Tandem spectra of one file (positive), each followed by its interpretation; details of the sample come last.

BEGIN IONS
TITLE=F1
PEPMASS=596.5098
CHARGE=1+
57.0704 180 C4H9+
71.0859 190 C5H11+
73.0649 40
83.0857 48 C6H11+
85.1014 143 C6H13+
87.0440 96 C4H7O2+
89.0598 999
97.1014 59 C7H13+
115.0869 30
117.0908 46 C6H13O2+
131.9044 31
133.0860 444
177.1121 66
227.2012 66 C14H27O2+
END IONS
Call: C32H70NO8+; most likely C32H66O8 as [M+NH4]+. No structure assigned. Likely class: Organooxygen compounds. Confidence 0.96. Observed at 9.2 min.
Ranked candidates for C32H66O8 [M+NH4]+: CCCCCCCCCCCCCCCCCCOCCOCCOCCOCCOCCOCCOCCO 0.51 | other 0.49

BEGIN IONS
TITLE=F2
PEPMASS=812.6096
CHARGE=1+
57.0703 92 C4H9+
71.0859 59 C5H11+
87.0444 39
89.0598 107 C4H9O2+
95.0856 70 C7H11+
133.0860 46
171.1381 999 C10H19O2+
172.1415 45
199.1693 928 C12H23O2+
200.1735 46
227.2009 987 C14H27O2+
228.2039 67
255.2319 956 C16H31O2+
256.2351 89
END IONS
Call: C42H86NO13+; most likely C42H82O13 as [M+NH4]+. No structure assigned. Confidence 0.98. Observed at 9.2 min.
Ranked candidates for C42H82O13 [M+NH4]+: CCCCCCCCCCCC(=O)OCCOCCOCCOCCOCCOCCOCCOCCOCCOCCOC(=O)CCCCCCCCC 0.32 | CCCCCCCCCCCCCC(=O)OCCOCCOCCOCCOCCOCCOCCOCCOCCOCCOC(=O)CCCCCCC (in silico) 0.09 | other 0.59

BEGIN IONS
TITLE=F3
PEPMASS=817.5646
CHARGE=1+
57.0704 360 C4H9+
59.0496 144 C3H7O+
69.0704 116 C5H9+
71.0858 152 C5H11+
81.0701 108 C6H9+
85.1012 107 C6H13+
87.0444 290 C4H7O2+
89.0598 999 C4H9O2+
95.0856 124 C7H11+
133.0860 344
177.1118 89
227.2018 270
309.2783 752 C20H37O2+
817.5615 246 C42H82NaO13+ precursor
END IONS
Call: C42H82NaO13+; most likely C42H82O13 as [M+Na]+. No structure assigned. This ion alone may not settle the call. Confidence 0.91. Observed at 9.2 min.

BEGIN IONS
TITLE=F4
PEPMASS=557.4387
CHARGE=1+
56.9604 24
57.0702 25 C4H9+
59.0499 24 C3H7O+
89.0598 111
226.2119 29
241.8455 27
266.3144 27
458.1044 34
557.4387 999 C30H62NaO7+ precursor
END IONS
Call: C30H62NaO7+; most likely C30H62O7 as [M+Na]+. No structure assigned. Likely class: Organooxygen compounds. This ion alone may not settle the call. Confidence 0.92. Observed at 9.2 min.

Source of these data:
Species: Homo sapiens
Instrument: Q Exactive
Material: feces
Swab type: S1
Extract: 50% ethanol
Method: C18 RP-UHPLC Q Exactive positive
Study: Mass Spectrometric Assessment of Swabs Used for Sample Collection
